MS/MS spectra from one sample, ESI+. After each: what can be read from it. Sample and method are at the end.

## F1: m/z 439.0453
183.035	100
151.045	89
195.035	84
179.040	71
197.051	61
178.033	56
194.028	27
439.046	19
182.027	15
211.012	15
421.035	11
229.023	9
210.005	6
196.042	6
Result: Unknown. Retention time: 16.4 min.

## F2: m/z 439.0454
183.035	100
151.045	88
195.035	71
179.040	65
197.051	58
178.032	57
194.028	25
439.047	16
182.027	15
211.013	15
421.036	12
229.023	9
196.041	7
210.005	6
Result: No annotation. Retention time: 16.4 min.

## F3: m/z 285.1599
270.137	100	C16H18N2O2+•
285.160	49	C17H21N2O2+ (precursor)
271.140	11
255.113	4	C15H15N2O2+ (C2H6 lost)
269.129	3
164.131	2
188.072	2
241.099	1
Result: Ion C17H21N2O2+, likely [M+H]+ of C17H20N2O2; structure open. Retention time: 16.4 min.

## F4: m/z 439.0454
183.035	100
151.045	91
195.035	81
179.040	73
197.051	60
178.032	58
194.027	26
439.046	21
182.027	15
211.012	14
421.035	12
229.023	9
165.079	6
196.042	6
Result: No confident match or formula. Retention time: 16.4 min.

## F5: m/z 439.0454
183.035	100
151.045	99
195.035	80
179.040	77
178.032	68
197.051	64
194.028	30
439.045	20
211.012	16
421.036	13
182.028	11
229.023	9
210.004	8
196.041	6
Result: Unassigned. Retention time: 16.5 min.

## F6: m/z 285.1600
270.137	100	C16H18N2O2+•
285.160	51	C17H21N2O2+ (precursor)
271.140	10
255.113	4	C15H15N2O2+ (C2H6 lost)
269.129	3
164.131	2
188.072	1
Result: Ion C17H21N2O2+, likely [M+H]+ of C17H20N2O2; structure open. Retention time: 16.5 min.

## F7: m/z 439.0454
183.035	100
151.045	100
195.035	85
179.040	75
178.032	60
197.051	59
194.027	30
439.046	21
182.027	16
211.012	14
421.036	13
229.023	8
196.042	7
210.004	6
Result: No annotation. Retention time: 16.5 min.

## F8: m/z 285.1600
270.137	100	C16H18N2O2+•
285.160	49	C17H21N2O2+ (precursor)
271.140	11
255.113	4
269.129	3
164.131	2
239.094	1
188.072	1
Result: Ion C17H21N2O2+, likely [M+H]+ of C17H20N2O2; structure open. Retention time: 16.5 min.

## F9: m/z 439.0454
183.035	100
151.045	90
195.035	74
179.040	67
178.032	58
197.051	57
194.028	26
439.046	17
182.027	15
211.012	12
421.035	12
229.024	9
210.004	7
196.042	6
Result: No annotation. Retention time: 16.5 min.

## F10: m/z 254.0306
236.020	100	C11H10NOS2+ (H2O lost)
176.053	11	C10H10NS+ (CH2O2S lost)
237.023	7
208.025	5	C10H10NS2+ (CH2O2 lost)
174.038	4
167.994	3
218.010	2
203.040	1
166.986	1
175.045	1
Result: Ion C11H12NO2S2+, likely [M+H]+ of C11H11NO2S2; structure open. Class: Benzothiazoles. Retention time: 16.6 min.
Chance of each structure for C11H11NO2S2 [M+H]+: 4-(1,3-benzothiazol-2-ylsulfanyl)butanoic acid, O=C(O)CCCSc1nc2ccccc2s1 0.23; O=C(O)CCCn1c(=S)sc2ccccc21 (in silico) 0.10; 4-(2-sulfanylidene-3H-1,3-benzothiazol-5-yl)butanoic acid, O=C(O)CCCc1ccc2sc(=S)[nH]c2c1 0.06; other 0.61

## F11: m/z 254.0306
236.020	100	C11H10NOS2+ (H2O lost)
176.053	11	C10H10NS+ (CH2O2S lost)
237.023	8
208.025	5	C10H10NS2+ (CH2O2 lost)
174.038	3
167.994	3
203.040	2
218.010	1
166.986	1
Result: Ion C11H12NO2S2+, likely [M+H]+ of C11H11NO2S2; structure open. Class: Benzothiazoles. Retention time: 16.6 min.
Chance of each structure for C11H11NO2S2 [M+H]+: 4-(1,3-benzothiazol-2-ylsulfanyl)butanoic acid, O=C(O)CCCSc1nc2ccccc2s1 0.23; O=C(O)CCCn1c(=S)sc2ccccc21 (in silico) 0.10; 4-(2-sulfanylidene-3H-1,3-benzothiazol-5-yl)butanoic acid, O=C(O)CCCc1ccc2sc(=S)[nH]c2c1 0.06; other 0.61

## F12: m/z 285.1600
270.137	100	C16H18N2O2+•
285.160	53	C17H21N2O2+ (precursor)
271.140	10
255.113	5
269.129	4
188.071	2
164.132	1
88.023	1
239.095	1
Result: Ion C17H21N2O2+, likely [M+H]+ of C17H20N2O2; structure open. Retention time: 16.7 min.

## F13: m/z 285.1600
270.137	100	C16H18N2O2+•
285.160	52	C17H21N2O2+ (precursor)
271.140	11
255.113	5	C15H15N2O2+ (C2H6 lost)
269.129	3
164.132	2
188.071	2
88.023	1
Result: Ion C17H21N2O2+, likely [M+H]+ of C17H20N2O2; structure open. Retention time: 16.7 min.

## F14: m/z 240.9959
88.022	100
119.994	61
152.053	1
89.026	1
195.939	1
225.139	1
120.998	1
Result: Unknown. Retention time: 16.7 min.

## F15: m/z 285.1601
270.137	100	C16H18N2O2+•
285.160	52	C17H21N2O2+ (precursor)
271.140	11
255.113	5	C15H15N2O2+ (C2H6 lost)
269.128	3
88.022	2
188.071	1
164.131	1
239.094	1
Result: Ion C17H21N2O2+, likely [M+H]+ of C17H20N2O2; structure open. Retention time: 16.7 min.

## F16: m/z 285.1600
270.137	100	C16H18N2O2+•
285.160	57	C17H21N2O2+ (precursor)
271.140	11
255.114	4	C15H15N2O2+ (C2H6 lost)
88.022	3
269.129	3
164.131	1
188.072	1
119.995	1
Result: Ion C17H21N2O2+, likely [M+H]+ of C17H20N2O2; structure open. Retention time: 16.7 min.

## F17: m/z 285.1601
270.137	100	C16H18N2O2+•
285.160	55	C17H21N2O2+ (precursor)
271.140	11
255.113	4	C15H15N2O2+ (C2H6 lost)
88.022	4
269.128	3
152.053	2
119.994	2
164.132	1
239.095	1
188.072	1
Result: Ion C17H21N2O2+, likely [M+H]+ of C17H20N2O2; structure open. Retention time: 16.8 min.

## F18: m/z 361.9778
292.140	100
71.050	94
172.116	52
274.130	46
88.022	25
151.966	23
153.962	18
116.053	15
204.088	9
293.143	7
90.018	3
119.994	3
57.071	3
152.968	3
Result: Not annotated. Retention time: 16.9 min.

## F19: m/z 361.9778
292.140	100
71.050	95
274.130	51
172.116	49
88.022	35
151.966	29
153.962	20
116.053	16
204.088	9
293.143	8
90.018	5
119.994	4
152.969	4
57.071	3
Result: Unknown. Retention time: 16.9 min.

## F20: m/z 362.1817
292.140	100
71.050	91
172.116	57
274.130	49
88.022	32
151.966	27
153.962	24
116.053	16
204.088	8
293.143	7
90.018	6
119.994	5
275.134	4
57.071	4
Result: Not annotated. Retention time: 16.9 min.

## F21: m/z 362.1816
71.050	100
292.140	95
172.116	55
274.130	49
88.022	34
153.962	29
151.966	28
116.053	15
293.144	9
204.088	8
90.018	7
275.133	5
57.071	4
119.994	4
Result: No confident match or formula. Retention time: 17.0 min.

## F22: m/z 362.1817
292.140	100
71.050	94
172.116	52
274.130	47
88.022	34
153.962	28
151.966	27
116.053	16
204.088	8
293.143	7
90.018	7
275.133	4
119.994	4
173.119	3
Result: No annotation. Retention time: 17.0 min.

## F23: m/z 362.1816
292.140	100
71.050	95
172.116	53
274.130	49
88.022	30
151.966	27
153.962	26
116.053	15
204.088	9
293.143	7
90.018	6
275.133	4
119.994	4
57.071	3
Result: Not annotated. Retention time: 17.0 min.

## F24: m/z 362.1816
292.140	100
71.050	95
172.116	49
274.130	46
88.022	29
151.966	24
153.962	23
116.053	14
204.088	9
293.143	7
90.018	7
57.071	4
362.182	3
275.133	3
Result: Not annotated. Retention time: 17.0 min.

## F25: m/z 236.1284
236.128	100	C13H18NO3+ (precursor)
166.087	77	C9H12NO2+ (C4H6O lost)
148.076	11	C9H10NO+ (C4H8O2 lost)
151.063	5
193.110	4
167.090	3
176.053	3
208.027	2
174.037	1
176.107	1
Result: Ion C13H18NO3+, likely [M+H]+ of C13H17NO3; structure open. Retention time: 17.0 min.
Chance of each structure for C13H17NO3 [M+H]+: CN(C)c1ccc(C(=O)OCC=CCO)cc1 (in silico) 0.09; CC(=O)C(C)OC(=O)c1ccc(N(C)C)cc1 (in silico) 0.03; other 0.88

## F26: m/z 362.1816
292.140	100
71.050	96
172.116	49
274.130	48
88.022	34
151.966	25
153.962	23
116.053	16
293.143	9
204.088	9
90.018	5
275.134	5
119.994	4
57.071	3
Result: Unassigned. Retention time: 17.1 min.

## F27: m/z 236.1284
166.087	100	C9H12NO2+ (C4H6O lost)
236.129	71	C13H18NO3+ (precursor)
151.063	12	C8H9NO2+•
148.076	11	C9H10NO+ (C4H8O2 lost)
193.110	5
167.090	4
176.053	3
208.025	1
176.107	1
Result: Ion C13H18NO3+, likely [M+H]+ of C13H17NO3; structure open. Retention time: 17.2 min.
Chance of each structure for C13H17NO3 [M+H]+: CN(C)c1ccc(C(=O)OCC=CCO)cc1 (in silico) 0.09; CC(=O)C(C)OC(=O)c1ccc(N(C)C)cc1 (in silico) 0.03; other 0.88

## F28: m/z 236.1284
166.087	100	C9H12NO2+ (C4H6O lost)
236.128	74	C13H18NO3+ (precursor)
151.063	12	C8H9NO2+•
148.076	10	C9H10NO+ (C4H8O2 lost)
193.110	5
167.090	5
176.053	2
176.107	1
221.105	1
Result: Ion C13H18NO3+, likely [M+H]+ of C13H17NO3; structure open. Retention time: 17.2 min.
Chance of each structure for C13H17NO3 [M+H]+: CN(C)c1ccc(C(=O)OCC=CCO)cc1 (in silico) 0.09; CC(=O)C(C)OC(=O)c1ccc(N(C)C)cc1 (in silico) 0.03; other 0.88

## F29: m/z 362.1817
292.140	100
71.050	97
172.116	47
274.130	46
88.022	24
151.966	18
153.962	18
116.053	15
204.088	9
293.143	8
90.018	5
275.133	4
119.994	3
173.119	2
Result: Unassigned. Retention time: 17.2 min.

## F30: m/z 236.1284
166.087	100	C9H12NO2+ (C4H6O lost)
236.129	77	C13H18NO3+ (precursor)
151.063	13	C8H9NO2+•
148.076	12	C9H10NO+ (C4H8O2 lost)
193.110	6
167.090	4
176.053	2
176.107	1
208.025	1
Result: Ion C13H18NO3+, likely [M+H]+ of C13H17NO3; structure open. Retention time: 17.2 min.
Chance of each structure for C13H17NO3 [M+H]+: CN(C)c1ccc(C(=O)OCC=CCO)cc1 (in silico) 0.09; CC(=O)C(C)OC(=O)c1ccc(N(C)C)cc1 (in silico) 0.03; other 0.88

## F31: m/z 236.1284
166.087	100	C9H12NO2+ (C4H6O lost)
236.128	74	C13H18NO3+ (precursor)
148.076	11	C9H10NO+ (C4H8O2 lost)
151.063	11	C8H9NO2+•
193.110	6
167.090	5
176.053	1
176.107	1
221.105	1
Result: Ion C13H18NO3+, likely [M+H]+ of C13H17NO3; structure open. Retention time: 17.2 min.
Chance of each structure for C13H17NO3 [M+H]+: CN(C)c1ccc(C(=O)OCC=CCO)cc1 (in silico) 0.09; CC(=O)C(C)OC(=O)c1ccc(N(C)C)cc1 (in silico) 0.03; other 0.88

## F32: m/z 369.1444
166.087	100	C9H12NO2+
204.066	49	C11H10NO3+
151.063	14	C8H9NO2+•
167.090	4
205.069	2
121.089	2
122.097	2
160.076	1
132.081	1
165.079	1
148.076	1
Result: Formula only (level 4): C20H20N2O5, [M+H]+. Retention time: 17.2 min.

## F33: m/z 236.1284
166.087	100	C9H12NO2+ (C4H6O lost)
236.129	73	C13H18NO3+ (precursor)
151.063	13	C8H9NO2+•
148.076	12	C9H10NO+ (C4H8O2 lost)
193.110	6
167.090	4
176.108	1
Result: Ion C13H18NO3+, likely [M+H]+ of C13H17NO3; structure open. Retention time: 17.2 min.
Chance of each structure for C13H17NO3 [M+H]+: CN(C)c1ccc(C(=O)OCC=CCO)cc1 (in silico) 0.09; CC(=O)C(C)OC(=O)c1ccc(N(C)C)cc1 (in silico) 0.03; other 0.88

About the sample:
Source given for the study: environmental samples
Method: hydroxyl derivatization
Project: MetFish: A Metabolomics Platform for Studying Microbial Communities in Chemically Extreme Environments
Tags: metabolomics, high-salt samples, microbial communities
